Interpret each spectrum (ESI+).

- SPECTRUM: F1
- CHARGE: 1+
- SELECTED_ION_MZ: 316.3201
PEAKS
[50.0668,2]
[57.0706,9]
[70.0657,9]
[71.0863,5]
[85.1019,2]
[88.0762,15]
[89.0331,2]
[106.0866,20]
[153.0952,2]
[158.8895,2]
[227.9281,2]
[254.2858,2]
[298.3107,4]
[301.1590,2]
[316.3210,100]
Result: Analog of Lauryldiethanolamine (CCCCCCCCCCCCN(CCO)CCO); mass difference +42.0470, +C3H6. Ion C19H42NO2+, neutral C19H41NO2. Reads as C3H6 more (longer chain). The formula is firmer than the structure. RT 329 s.
Fragment ions: 316.3210 = C19H42NO2+ (precursor) | 298.3107 = C19H40NO+ (loss of H2O) | 254.2858 = C17H36N+ (loss of C2H6O2) | 106.0866 = C4H12NO2+ | 88.0762 = C4H10NO+ | 85.1019 = C6H13+ | 71.0863 = C5H11+ | 70.0657 = C4H8N+ | 57.0706 = C4H9+

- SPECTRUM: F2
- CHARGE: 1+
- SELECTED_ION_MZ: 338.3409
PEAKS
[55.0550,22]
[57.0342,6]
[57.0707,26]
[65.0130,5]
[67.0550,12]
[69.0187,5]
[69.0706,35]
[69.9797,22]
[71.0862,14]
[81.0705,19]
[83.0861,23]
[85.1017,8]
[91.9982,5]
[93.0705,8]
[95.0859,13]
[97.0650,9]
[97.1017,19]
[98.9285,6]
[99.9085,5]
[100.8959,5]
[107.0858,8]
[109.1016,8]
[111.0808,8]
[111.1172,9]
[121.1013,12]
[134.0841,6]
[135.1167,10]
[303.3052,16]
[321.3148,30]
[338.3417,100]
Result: The ion is C22H44NO+. Confidence 1.00. RT 330 s.
Fragment ions: 338.3417 = C22H44NO+ (precursor) | 303.3052 = C22H39+ (loss of H2O + NH3) | 135.1167 = C10H15+ | 121.1013 = C9H13+ | 111.1172 = C8H15+ | 111.0808 = C7H11O+ | 109.1016 = C8H13+ | 107.0858 = C8H11+ | 97.1017 = C7H13+ | 97.0650 = C6H9O+ | 95.0859 = C7H11+ | 93.0705 = C7H9+ | 85.1017 = C6H13+ | 83.0861 = C6H11+ | 81.0705 = C6H9+ | 71.0862 = C5H11+ | 69.0706 = C5H9+ | 67.0550 = C5H7+ | 57.0707 = C4H9+ | 57.0342 = C3H5O+ | 55.0550 = C4H7+

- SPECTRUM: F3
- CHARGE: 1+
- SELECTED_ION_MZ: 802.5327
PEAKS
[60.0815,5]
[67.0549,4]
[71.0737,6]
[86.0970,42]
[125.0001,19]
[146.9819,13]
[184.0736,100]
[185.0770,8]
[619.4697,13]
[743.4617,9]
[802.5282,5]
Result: The ion is C44H78NNaO8P+. Class: Glycerophospholipids. Another ion of the same compound would help confirm this. Confidence 0.94. RT 225 s.
Fragment ions: 743.4617 = C41H69NaO8P+ (loss of C3H9N) | 146.9819 = C2H5NaO4P+ | 86.0970 = C5H12N+ | 67.0549 = C5H7+ | 60.0815 = C3H10N+

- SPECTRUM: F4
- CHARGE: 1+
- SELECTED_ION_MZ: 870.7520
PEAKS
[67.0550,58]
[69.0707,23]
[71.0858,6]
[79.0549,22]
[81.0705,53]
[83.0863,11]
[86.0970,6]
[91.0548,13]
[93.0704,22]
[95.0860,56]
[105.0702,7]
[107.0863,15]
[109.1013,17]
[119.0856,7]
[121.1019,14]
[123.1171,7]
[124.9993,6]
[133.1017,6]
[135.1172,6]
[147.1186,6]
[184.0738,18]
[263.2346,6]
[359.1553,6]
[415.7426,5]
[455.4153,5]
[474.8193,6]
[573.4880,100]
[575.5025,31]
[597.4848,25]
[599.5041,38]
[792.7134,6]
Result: triacylglycerol; TG 52:5; C55H96O6; [M+NH4]+. RT 321 s.
Fragment ions: 792.7134 = C49H94NO6+ (loss of C6H6) | 599.5041 = C39H67O4+ | 573.4880 = C37H65O4+ | 135.1172 = C10H15+ | 133.1017 = C10H13+ | 123.1171 = C9H15+ | 121.1019 = C9H13+ | 119.0856 = C9H11+ | 109.1013 = C8H13+ | 107.0863 = C8H11+ | 105.0702 = C8H9+ | 95.0860 = C7H11+ | 93.0704 = C7H9+ | 91.0548 = C7H7+ | 83.0863 = C6H11+ | 81.0705 = C6H9+ | 79.0549 = C6H7+ | 71.0858 = C5H11+ | 69.0707 = C5H9+ | 67.0550 = C5H7+

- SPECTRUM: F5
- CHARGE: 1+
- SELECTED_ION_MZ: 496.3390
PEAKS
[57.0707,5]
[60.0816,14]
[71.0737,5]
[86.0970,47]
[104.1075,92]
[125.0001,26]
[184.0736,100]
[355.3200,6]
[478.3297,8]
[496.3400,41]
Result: The ion is C24H51NO7P+. Confidence 1.00. RT 185 s.
Fragment ions: 496.3400 = C24H51NO7P+ (precursor) | 478.3297 = C24H49NO6P+ (loss of H2O) | 184.0736 = C5H15NO4P+ | 125.0001 = C2H6O4P+ | 104.1075 = C5H14NO+ | 86.0970 = C5H12N+ | 60.0816 = C3H10N+ | 57.0707 = C4H9+

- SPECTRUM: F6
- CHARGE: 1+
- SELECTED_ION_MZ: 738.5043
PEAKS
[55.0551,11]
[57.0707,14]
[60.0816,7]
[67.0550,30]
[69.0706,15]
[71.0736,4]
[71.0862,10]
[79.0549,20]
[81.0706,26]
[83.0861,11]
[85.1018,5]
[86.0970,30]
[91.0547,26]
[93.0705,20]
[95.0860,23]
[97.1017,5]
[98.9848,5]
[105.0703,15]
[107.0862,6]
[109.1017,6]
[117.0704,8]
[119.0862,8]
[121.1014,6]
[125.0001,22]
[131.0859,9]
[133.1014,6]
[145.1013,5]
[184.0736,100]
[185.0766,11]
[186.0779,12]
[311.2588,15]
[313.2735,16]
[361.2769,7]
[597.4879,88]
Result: The ion is C41H73NO8P+. Confidence 0.98. RT 220 s.
Fragment ions: 313.2735 = C19H37O3+ | 311.2588 = C19H35O3+ | 184.0736 = C5H15NO4P+ | 145.1013 = C11H13+ | 133.1014 = C10H13+ | 131.0859 = C10H11+ | 125.0001 = C2H6O4P+ | 121.1014 = C9H13+ | 119.0862 = C9H11+ | 117.0704 = C9H9+ | 109.1017 = C8H13+ | 107.0862 = C8H11+ | 105.0703 = C8H9+ | 98.9848 = H4O4P+ | 97.1017 = C7H13+ | 95.0860 = C7H11+ | 93.0705 = C7H9+ | 91.0547 = C7H7+ | 86.0970 = C5H12N+ | 85.1018 = C6H13+ | 83.0861 = C6H11+ | 81.0706 = C6H9+ | 79.0549 = C6H7+ | 71.0862 = C5H11+ | 69.0706 = C5H9+ | 67.0550 = C5H7+ | 60.0816 = C3H10N+ | 57.0707 = C4H9+ | 55.0551 = C4H7+

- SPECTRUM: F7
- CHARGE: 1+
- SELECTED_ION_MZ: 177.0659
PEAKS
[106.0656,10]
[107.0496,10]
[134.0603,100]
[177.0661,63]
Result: Ion C9H9N2O2+, likely [M+H]+ of C9H8N2O2; structure open. Confidence 0.72. RT 145 s.
Fragment ions: 177.0661 = C9H9N2O2+ (precursor) | 134.0603 = C8H8NO+ (loss of HNCO) | 107.0496 = C7H7O+ (loss of C2H2N2O) | 106.0656 = C7H8N+ (loss of C2HNO2)
Possible structures for C9H8N2O2 [M+H]+ (probability): Pemoline, NC1=NC(=O)C(c2ccccc2)O1 (0.52) | something else (0.48)

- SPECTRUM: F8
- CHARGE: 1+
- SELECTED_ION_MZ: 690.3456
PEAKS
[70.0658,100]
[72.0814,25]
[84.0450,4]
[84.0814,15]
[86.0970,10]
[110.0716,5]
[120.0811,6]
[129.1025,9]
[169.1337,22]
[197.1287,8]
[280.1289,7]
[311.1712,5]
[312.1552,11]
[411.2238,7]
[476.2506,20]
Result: Ion C32H48N7O10+, likely [M+H]+ of C32H47N7O10; structure open. Class: Carboxylic acids and derivatives. Confidence 0.93. RT 140 s.
Fragment ions: 197.1287 = C10H17N2O2+ | 169.1337 = C9H17N2O+ | 129.1025 = C6H13N2O+ | 120.0811 = C8H10N+ | 110.0716 = C5H8N3+ | 86.0970 = C5H12N+ | 84.0814 = C5H10N+ | 84.0450 = C4H6NO+ | 72.0814 = C4H10N+ | 70.0658 = C4H8N+
Possible structures for C32H47N7O10 [M+H]+ (probability): CC(C)C(N)C(=O)NC(CC(=O)O)C(=O)N1CCCC1C(=O)NC(C(=O)NC(CC(N)=O)C(=O)NC(Cc1ccccc1)C(=O)O)C(C)C (in silico) (0.21) | something else (0.79)

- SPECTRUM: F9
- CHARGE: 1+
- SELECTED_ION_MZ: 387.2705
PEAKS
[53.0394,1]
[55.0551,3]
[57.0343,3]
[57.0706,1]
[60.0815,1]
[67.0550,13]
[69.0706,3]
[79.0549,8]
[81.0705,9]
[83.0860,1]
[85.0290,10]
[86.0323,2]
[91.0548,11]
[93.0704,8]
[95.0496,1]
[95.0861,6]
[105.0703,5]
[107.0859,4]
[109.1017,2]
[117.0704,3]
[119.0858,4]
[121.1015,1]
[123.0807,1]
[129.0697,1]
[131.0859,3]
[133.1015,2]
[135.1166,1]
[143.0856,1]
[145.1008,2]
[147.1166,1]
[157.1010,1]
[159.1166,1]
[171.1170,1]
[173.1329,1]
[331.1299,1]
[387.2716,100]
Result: Ion C19H40NaO6+, likely [M+Na]+ of C19H40O6; structure open. Class: Organooxygen compounds. Another ion of the same compound would help confirm this. Confidence 0.90. RT 175 s.
Fragment ions: 387.2716 = C19H40NaO6+ (precursor) | 173.1329 = C13H17+ | 171.1170 = C13H15+ | 159.1166 = C12H15+ | 157.1010 = C12H13+ | 147.1166 = C11H15+ | 145.1008 = C11H13+ | 143.0856 = C11H11+ | 135.1166 = C10H15+ | 133.1015 = C10H13+ | 131.0859 = C10H11+ | 129.0697 = C10H9+ | 123.0807 = C8H11O+ | 121.1015 = C9H13+ | 119.0858 = C9H11+ | 117.0704 = C9H9+ | 109.1017 = C8H13+ | 107.0859 = C8H11+ | 105.0703 = C8H9+ | 95.0861 = C7H11+ | 95.0496 = C6H7O+ | 93.0704 = C7H9+ | 91.0548 = C7H7+ | 85.0290 = C4H5O2+ | 83.0860 = C6H11+ | 81.0705 = C6H9+ | 79.0549 = C6H7+ | 69.0706 = C5H9+ | 67.0550 = C5H7+ | 57.0706 = C4H9+ | 57.0343 = C3H5O+ | 55.0551 = C4H7+ | 53.0394 = C4H5+

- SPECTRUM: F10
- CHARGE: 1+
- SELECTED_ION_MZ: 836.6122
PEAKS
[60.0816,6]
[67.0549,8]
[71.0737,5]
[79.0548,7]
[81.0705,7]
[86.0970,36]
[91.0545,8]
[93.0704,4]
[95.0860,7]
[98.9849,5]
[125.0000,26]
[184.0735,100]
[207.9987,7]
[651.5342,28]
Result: The ion is C46H88NNaO8P+. Another ion of the same compound would help confirm this. Confidence 0.91. RT 327 s.
Fragment ions: 207.9987 = C3H8NNaO6P+ | 95.0860 = C7H11+ | 93.0704 = C7H9+ | 91.0545 = C7H7+ | 86.0970 = C5H12N+ | 81.0705 = C6H9+ | 79.0548 = C6H7+ | 67.0549 = C5H7+ | 60.0816 = C3H10N+

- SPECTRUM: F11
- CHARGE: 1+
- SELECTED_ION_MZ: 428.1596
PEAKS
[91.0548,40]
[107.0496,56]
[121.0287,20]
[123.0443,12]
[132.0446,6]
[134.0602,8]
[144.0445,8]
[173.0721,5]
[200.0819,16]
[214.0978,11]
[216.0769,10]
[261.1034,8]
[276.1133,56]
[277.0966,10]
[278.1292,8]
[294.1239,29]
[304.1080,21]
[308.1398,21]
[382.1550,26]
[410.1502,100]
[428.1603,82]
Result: Ion C25H22N3O4+, likely [M+H]+ of C25H21N3O4; structure open. Confidence 0.92. RT 155 s.
Fragment ions: 428.1603 = C25H22N3O4+ (precursor) | 410.1502 = C25H20N3O3+ (loss of H2O) | 382.1550 = C24H20N3O2+ (loss of CH2O2) | 308.1398 = C18H18N3O2+ (loss of C7H4O2) | 304.1080 = C18H14N3O2+ (loss of C7H8O2) | 294.1239 = C17H16N3O2+ (loss of C8H6O2) | 278.1292 = C17H16N3O+ (loss of C8H6O3) | 276.1133 = C17H14N3O+ (loss of C8H8O3) | 261.1034 = C17H13N2O+ (loss of C8H9NO3) | 216.0769 = C11H10N3O2+ | 214.0978 = C12H12N3O+ | 200.0819 = C11H10N3O+ | 173.0721 = C10H9N2O+ | 144.0445 = C9H6NO+ | 134.0602 = C8H8NO+ | 132.0446 = C8H6NO+ | 123.0443 = C7H7O2+ | 121.0287 = C7H5O2+ | 107.0496 = C7H7O+ | 91.0548 = C7H7+
Possible structures for C25H21N3O4 [M+H]+ (probability): O=C(Nc1ncc(-c2ccc(O)cc2)nc1Cc1ccccc1)C(O)c1ccc(O)cc1 (in silico) (0.12) | something else (0.88)

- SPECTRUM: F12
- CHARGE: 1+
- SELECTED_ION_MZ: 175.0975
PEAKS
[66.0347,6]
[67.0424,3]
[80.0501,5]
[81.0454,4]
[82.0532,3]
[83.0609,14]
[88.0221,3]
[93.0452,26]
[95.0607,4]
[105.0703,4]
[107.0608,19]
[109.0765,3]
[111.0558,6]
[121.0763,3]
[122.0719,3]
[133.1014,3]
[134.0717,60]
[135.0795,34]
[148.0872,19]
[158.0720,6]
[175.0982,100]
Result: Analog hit: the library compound | CCc1noc(C2CN=CNC2)n1 | [M+H-H2O]+ | delta +12.0000 | +C. Ion formula C9H11N4+. Treat the relationship as a lead only. RT 284 s.
Fragment ions: 175.0982 = C9H11N4+ (precursor) | 148.0872 = C8H10N3+ (loss of HCN) | 135.0795 = C7H9N3+• | 134.0717 = C7H8N3+ (loss of C2H3N) | 122.0719 = C6H8N3+ (loss of C3H3N) | 121.0763 = C7H9N2+ (loss of C2H2N2) | 109.0765 = C6H9N2+ (loss of C3H2N2) | 107.0608 = C6H7N2+ (loss of C3H4N2) | 95.0607 = C5H7N2+ (loss of C4H4N2) | 93.0452 = C5H5N2+ (loss of C4H6N2) | 81.0454 = C4H5N2+ (loss of C5H6N2) | 66.0347 = C4H4N+ (loss of C5H7N3)

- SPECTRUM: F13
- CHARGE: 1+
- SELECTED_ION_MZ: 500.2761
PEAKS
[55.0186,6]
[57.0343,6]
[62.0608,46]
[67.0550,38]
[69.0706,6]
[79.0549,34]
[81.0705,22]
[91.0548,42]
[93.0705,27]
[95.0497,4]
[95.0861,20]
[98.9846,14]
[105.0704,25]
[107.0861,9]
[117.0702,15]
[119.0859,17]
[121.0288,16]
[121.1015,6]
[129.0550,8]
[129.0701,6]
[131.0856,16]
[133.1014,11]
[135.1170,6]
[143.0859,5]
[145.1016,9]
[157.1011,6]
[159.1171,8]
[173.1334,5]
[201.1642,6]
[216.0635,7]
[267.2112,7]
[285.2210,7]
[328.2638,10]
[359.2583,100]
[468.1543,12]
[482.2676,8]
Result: Lipid: LPE 20:5 (C25H42NO7P, [M+H]+). RT 170 s.
Fragment ions: 482.2676 = C25H41NO6P+ (loss of H2O) | 359.2583 = C23H35O3+ (loss of C2H8NO4P) | 328.2638 = C22H34NO+ (loss of C3H9O6P) | 267.2112 = C20H27+ | 216.0635 = C5H15NO6P+ | 201.1642 = C15H21+ | 173.1334 = C13H17+ | 159.1171 = C12H15+ | 157.1011 = C12H13+ | 145.1016 = C11H13+ | 143.0859 = C11H11+ | 135.1170 = C10H15+ | 133.1014 = C10H13+ | 131.0856 = C10H11+ | 129.0701 = C10H9+ | 129.0550 = C6H9O3+ | 121.1015 = C9H13+ | 121.0288 = C7H5O2+ | 119.0859 = C9H11+ | 117.0702 = C9H9+ | 107.0861 = C8H11+ | 105.0704 = C8H9+ | 98.9846 = H4O4P+ | 95.0861 = C7H11+ | 95.0497 = C6H7O+ | 93.0705 = C7H9+ | 91.0548 = C7H7+ | 81.0705 = C6H9+ | 79.0549 = C6H7+ | 69.0706 = C5H9+ | 67.0550 = C5H7+ | 62.0608 = C2H8NO+ | 57.0343 = C3H5O+ | 55.0186 = C3H3O+

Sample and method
Species: Mus musculus
MS platform: Q Exactive Plus
Study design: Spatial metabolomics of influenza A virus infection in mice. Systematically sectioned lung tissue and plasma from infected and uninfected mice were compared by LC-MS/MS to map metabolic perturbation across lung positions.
Treatment: uninfected control
Health: healthy
Method: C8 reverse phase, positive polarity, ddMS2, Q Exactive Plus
Latitude and longitude as deposited: 35.19 N, 97.44 W
Extract: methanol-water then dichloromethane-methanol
Material: lung tissue
Title: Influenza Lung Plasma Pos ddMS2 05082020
